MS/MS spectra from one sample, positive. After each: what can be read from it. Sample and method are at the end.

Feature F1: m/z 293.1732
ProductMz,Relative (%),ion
95.085,1.9,C7H11+
109.101,11.2,C8H13+
121.028,2.8,C7H5O2+
121.100,2.0,C9H13+
123.116,2.5,C9H15+
137.096,2.4,C9H13O+
149.059,32.3,C9H9O2+
209.116,2.1,C12H17O3+ (loss of C5H8O)
237.111,4.0,C13H17O4+ (loss of C4H8)
293.173,100.0,C17H25O4+ (precursor)
ID: The ion is C17H25O4+. Estimated probability 1.00. tR 12.4 min.

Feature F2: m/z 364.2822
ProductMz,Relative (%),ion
109.100,23.3,C8H13+
123.116,50.8,C9H15+
149.058,41.4,C9H9O2+
290.210,100.0,C18H28NO2+ (loss of C4H10O)
291.214,53.6,
304.232,35.3,
319.276,19.7,
332.222,17.7,
346.270,37.0,
347.255,65.1,C22H35O3+ (loss of NH3)
ID: The ion is C22H38NO3+. Estimated probability 0.99. tR 11.8 min.

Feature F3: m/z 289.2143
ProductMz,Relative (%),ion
109.101,3.3,C8H13+
135.080,5.5,C9H11O+
167.142,14.6,C11H19O+
215.142,4.6,C15H19O+ (loss of C4H10O)
229.194,5.2,C17H25+ (loss of C2H4O2)
233.152,3.9,C15H21O2+ (loss of C4H8)
243.210,6.8,C18H27+ (loss of CH2O2)
253.194,5.7,C19H25+ (loss of 2 H2O)
271.205,26.3,C19H27O+ (loss of H2O)
289.215,100.0,C19H29O2+ (precursor)
ID: The ion is C19H29O2+. Estimated probability 1.00. tR 12.8 min.

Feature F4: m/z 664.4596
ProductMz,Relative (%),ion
121.064,20.3,C8H9O+
131.070,9.0,C6H11O3+
133.085,100.0,C6H13O3+
147.080,15.7,C10H11O+
165.090,28.1,C10H13O2+
177.111,26.1,C8H17O4+
209.116,10.8,C12H17O3+
233.189,52.8,C16H25O+
259.204,9.0,C18H27O+
277.215,93.2,C18H29O2+
ID: C34H66NO11+; most likely C34H62O11 as [M+NH4]+. No structure assigned. Class: Benzene and substituted derivatives. Estimated probability 0.97. tR 12.3 min.
Ranked candidates for C34H62O11 [M+NH4]+: Oxtoxynol-10, CC(C)(C)CC(C)(C)c1ccc(OCCOCCOCCOCCOCCOCCOCCOCCOCCOCCO)cc1: 0.47 | CCCCCCCCc1ccc(OCCOCCOCCOCCOCCOCCOCCOCCOCCOCCO)cc1: 0.09 | CCCCCC(C)(C)c1ccc(OCCOCCOCCOCCOCCOCCOCCOCCOCCOCCO)cc1: 0.03 | something else: 0.41

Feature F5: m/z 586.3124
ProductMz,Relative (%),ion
107.049,3.7,
133.064,14.4,C9H9O+
135.080,100.0,C9H11O+
173.095,11.5,C12H13O+
191.106,5.6,C12H15O2+
285.147,50.9,C18H21O3+
325.178,53.6,C21H25O3+
419.220,9.5,C27H31O4+
569.287,68.2,C36H41O6+ (loss of NH3)
ID: The ion is C36H44NO6+. Class: Benzene and substituted derivatives. Estimated probability 0.98. tR 12.2 min.

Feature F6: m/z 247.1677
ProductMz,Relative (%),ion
125.096,3.8,C8H13O+
149.059,7.0,C9H9O2+ (loss of C7H14)
149.096,3.7,C10H13O+ (loss of C6H10O)
163.111,5.8,C11H15O+ (loss of C5H8O)
177.090,33.2,C11H13O2+ (loss of C5H10)
191.106,18.7,C12H15O2+ (loss of C4H8)
201.127,6.5,C14H17O+ (loss of C2H6O)
203.142,3.8,C14H19O+ (loss of C2H4O)
229.158,15.4,C16H21O+ (loss of H2O)
247.168,100.0,C16H23O2+ (precursor)
ID: The ion is C16H23O2+. Estimated probability 1.00. tR 12.0 min.
Ranked candidates for C16H22O2 [M+H]+: 3-(4-ethoxyphenyl)-2,2-diethylcyclobutan-1-one, CCOc1ccc(C2CC(=O)C2(CC)CC)cc1: 0.10 | something else: 0.90

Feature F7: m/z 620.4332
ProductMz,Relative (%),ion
121.064,22.9,C8H9O+
133.085,100.0,C6H13O3+
147.080,15.2,C10H11O+
165.090,33.3,C10H13O2+
177.111,29.4,C8H17O4+
209.116,14.7,C12H17O3+
233.189,50.1,C16H25O+
259.204,8.1,C18H27O+
277.215,95.8,C18H29O2+
321.241,10.7,C20H33O3+
ID: C32H62NO10+; most likely C32H58O10 as [M+NH4]+. No structure assigned. Class: Benzene and substituted derivatives. Estimated probability 1.00. tR 11.5 min.
Ranked candidates for C32H58O10 [M+NH4]+: Igepal CA, CC(C)(C)CC(C)(C)c1ccc(OCCOCCOCCOCCOCCOCCOCCOCCOCCO)cc1: 0.44 | CCCCCCCCc1ccc(OCCOCCOCCOCCOCCOCCOCCOCCOCCO)cc1: 0.14 | something else: 0.42

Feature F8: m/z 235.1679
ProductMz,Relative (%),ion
137.059,4.8,C8H9O2+ (loss of C7H14)
147.080,4.1,C10H11O+ (loss of C5H12O)
151.075,17.1,C9H11O2+ (loss of C6H12)
161.095,5.5,C11H13O+ (loss of C4H10O)
165.090,22.2,C10H13O2+ (loss of C5H10)
175.111,3.9,C12H15O+ (loss of C3H8O)
179.106,10.4,C11H15O2+ (loss of C4H8)
193.121,4.1,C12H17O2+ (loss of C3H6)
217.158,7.4,C15H21O+ (loss of H2O)
235.168,100.0,C15H23O2+ (precursor)
ID: C15H23O2+; most likely C15H22O2 as [M+H]+. No structure assigned. Class: Organooxygen compounds. Estimated probability 0.96. tR 12.7 min.

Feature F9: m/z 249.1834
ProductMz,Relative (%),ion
135.080,12.8,C9H11O+
149.095,6.6,C10H13O+
151.075,12.7,C9H11O2+ (loss of C7H14)
161.095,19.7,C11H13O+ (loss of C5H12O)
165.090,7.6,C10H13O2+ (loss of C6H12)
175.111,11.5,C12H15O+ (loss of C4H10O)
179.106,10.5,C11H15O2+ (loss of C5H10)
193.121,12.2,C12H17O2+ (loss of C4H8)
231.174,7.0,C16H23O+ (loss of H2O)
249.184,100.0,C16H25O2+ (precursor)
ID: C16H25O2+; most likely C16H24O2 as [M+H]+. No structure assigned. Class: Organooxygen compounds. Estimated probability 0.94. tR 12.0 min.

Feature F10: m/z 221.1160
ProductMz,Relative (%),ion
147.080,5.5,C10H11O+ (loss of C3H6O2)
151.075,7.2,C9H11O2+ (loss of C4H6O)
165.054,37.2,C9H9O3+ (loss of C4H8)
165.090,5.3,C10H13O2+ (loss of C3H4O)
175.111,5.7,C12H15O+ (loss of CH2O2)
179.106,28.0,C11H15O2+ (loss of C2H2O)
193.122,5.6,C12H17O2+ (loss of CO)
203.106,3.4,C13H15O2+ (loss of H2O)
203.142,5.4,
221.116,100.0,C13H17O3+ (precursor)
ID: The ion is C13H17O3+. Estimated probability 1.00. tR 11.3 min.

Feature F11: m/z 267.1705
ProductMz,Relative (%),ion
98.984,100.0,H4O4P+
155.046,15.9,C4H12O4P+
209.189,3.3,
211.109,5.7,C8H20O4P+ (loss of C4H8)
ID: Best structure, with high confidence: Tributyl phosphate, CCCCOP(=O)(OCCCC)OCCCC (C12H27O4P, [M+H]+). Class: Organic phosphoric acids and derivatives. Estimated probability 0.90. tR 11.4 min.
Ranked candidates for C12H27O4P [M+H]+: Tributyl phosphate, CCCCOP(=O)(OCCCC)OCCCC: 0.90 | something else: 0.10

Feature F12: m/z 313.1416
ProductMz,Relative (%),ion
91.054,95.2,C7H7+
107.049,7.9,C7H7O+
135.080,44.9,C9H11O+
149.023,71.9,C8H5O3+
149.059,30.8,C9H9O2+
149.095,7.6,C10H13O+
163.111,18.9,C11H15O+
191.106,100.0,C12H15O2+
284.294,24.8,
285.297,19.0,
ID: C19H21O4+; most likely C19H20O4 as [M+H]+. No structure assigned. Estimated probability 0.92. tR 12.9 min.

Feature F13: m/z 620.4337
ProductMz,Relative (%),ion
121.064,21.1,C8H9O+
133.085,100.0,C6H13O3+
147.080,14.5,C10H11O+
165.090,32.9,C10H13O2+
177.111,26.8,C8H17O4+
191.106,7.7,C12H15O2+
209.116,13.7,C12H17O3+
233.189,50.3,C16H25O+
277.215,92.6,C18H29O2+
321.241,9.5,C20H33O3+
ID: C32H62NO10+; most likely C32H58O10 as [M+NH4]+. No structure assigned. Class: Benzene and substituted derivatives. Estimated probability 1.00. tR 12.9 min.
Ranked candidates for C32H58O10 [M+NH4]+: Igepal CA, CC(C)(C)CC(C)(C)c1ccc(OCCOCCOCCOCCOCCOCCOCCOCCOCCO)cc1: 0.44 | CCCCCCCCc1ccc(OCCOCCOCCOCCOCCOCCOCCOCCOCCO)cc1: 0.14 | something else: 0.42

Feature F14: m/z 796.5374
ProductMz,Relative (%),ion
121.064,21.2,C8H9O+
131.070,10.5,C6H11O3+
133.085,100.0,C6H13O3+
147.080,20.3,C10H11O+
149.095,9.3,C10H13O+
165.090,22.7,C10H13O2+
177.111,25.0,C8H17O4+
233.189,69.9,C16H25O+
259.204,9.5,C18H27O+
277.215,94.0,C18H29O2+
ID: C40H78NO14+; most likely C40H74O14 as [M+NH4]+. No structure assigned. Estimated probability 0.92. tR 11.7 min.
Ranked candidates for C40H74O14 [M+NH4]+: Triton X-100.13, CC(C)(C)CC(C)(C)c1ccc(OCCOCCOCCOCCOCCOCCOCCOCCOCCOCCOCCOCCOCCO)cc1: 0.46 | CCCCCCCCc1ccc(OCCOCCOCCOCCOCCOCCOCCOCCOCCOCCOCCOCCOCCO)cc1: 0.13 | something else: 0.41

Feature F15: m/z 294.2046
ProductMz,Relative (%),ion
161.096,13.0,C11H13O+
175.111,3.6,
203.106,40.7,
221.116,100.0,C13H17O3+ (loss of C4H11N)
ID: C17H28NO3+; most likely C17H24O3 as [M+NH4]+. No structure assigned. Class: Benzene and substituted derivatives. Estimated probability 0.81. tR 11.3 min.

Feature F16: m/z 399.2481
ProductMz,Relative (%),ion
98.983,5.2,H4O4P+
101.095,10.7,C6H13O+
124.999,3.4,C2H6O4P+
143.010,15.7,C2H8O5P+
199.072,100.0,C6H16O5P+
243.098,4.0,C8H20O6P+
299.160,25.8,C12H28O6P+
ID: Putatively Tri(butoxyethyl)phosphate (C18H39O7P, [M+H]+): CCCCOCCOP(=O)(OCCOCCCC)OCCOCCCC. Belongs to Organic acids and derivatives > Organic phosphoric acids and derivatives. tR 12.2 min.

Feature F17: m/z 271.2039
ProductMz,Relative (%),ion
121.064,15.9,C8H9O+
133.085,2.8,
145.100,1.8,C11H13+
147.080,2.7,C10H11O+
161.095,1.7,C11H13O+
165.090,6.4,
215.142,6.3,C15H19O+ (loss of C4H8)
243.209,1.7,C18H27+ (loss of CO)
253.194,4.7,C19H25+ (loss of H2O)
271.204,100.0,C19H27O+ (precursor)
ID: The ion is C19H27O+. Estimated probability 1.00. tR 12.9 min.

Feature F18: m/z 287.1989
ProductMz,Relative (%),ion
149.059,5.7,C9H9O2+
217.121,2.6,C14H17O2+ (loss of C5H10)
227.178,2.4,C17H23+ (loss of C2H4O2)
229.158,1.8,C16H21O+ (loss of C3H6O)
231.137,2.3,C15H19O2+ (loss of C4H8)
241.158,1.9,C17H21O+ (loss of C2H6O)
245.189,3.6,C17H25O+ (loss of C2H2O)
259.204,2.2,C18H27O+ (loss of CO)
269.189,10.3,C19H25O+ (loss of H2O)
287.199,100.0,C19H27O2+ (precursor)
ID: The ion is C19H27O2+. Estimated probability 1.00. tR 12.4 min.

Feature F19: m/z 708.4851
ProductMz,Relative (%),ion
121.064,20.3,C8H9O+
131.070,8.8,C6H11O3+
133.085,100.0,C6H13O3+
147.080,18.3,C10H11O+
165.090,26.6,C10H13O2+
177.111,26.2,C8H17O4+
209.116,8.9,C12H17O3+
233.189,59.0,C16H25O+
259.204,8.7,C18H27O+
277.215,95.7,C18H29O2+
ID: C36H70NO12+; most likely C36H66O12 as [M+NH4]+. No structure assigned. Estimated probability 0.90. tR 11.9 min.
Ranked candidates for C36H66O12 [M+NH4]+: Octoxynol-11, CC(C)(C)CC(C)(C)c1ccc(OCCOCCOCCOCCOCCOCCOCCOCCOCCOCCOCCO)cc1: 0.44 | CCCCCCCCc1ccc(OCCOCCOCCOCCOCCOCCOCCOCCOCCOCCOCCO)cc1: 0.20 | something else: 0.36

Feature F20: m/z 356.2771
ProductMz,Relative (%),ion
121.064,65.3,C8H9O+
133.085,22.7,
149.059,25.0,C9H9O2+
150.062,14.6,
165.090,76.6,C10H13O2+
205.121,8.5,
206.126,10.7,
227.127,100.0,C12H19O4+
234.119,19.7,
320.254,20.1,
ID: C20H38NO4+; most likely C20H34O4 as [M+NH4]+. No structure assigned. Estimated probability 0.94. tR 11.9 min.
Ranked candidates for C20H34O4 [M+NH4]+: CC(C)(C)CC(C)(C)c1ccc(OCCOCCOCCO)cc1: 0.61 | CCCCCC(C)(C)c1ccc(OCCOCCOCCO)cc1: 0.06 | something else: 0.33

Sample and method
Organism or sample type: Homo sapiens
Acquired on: LTQ Orbitrap Velos
Time: 12 h
Extract: MPLEx chloroform phase (lipids)
Method: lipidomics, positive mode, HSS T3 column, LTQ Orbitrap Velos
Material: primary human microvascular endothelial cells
Treatment: mock infection
Data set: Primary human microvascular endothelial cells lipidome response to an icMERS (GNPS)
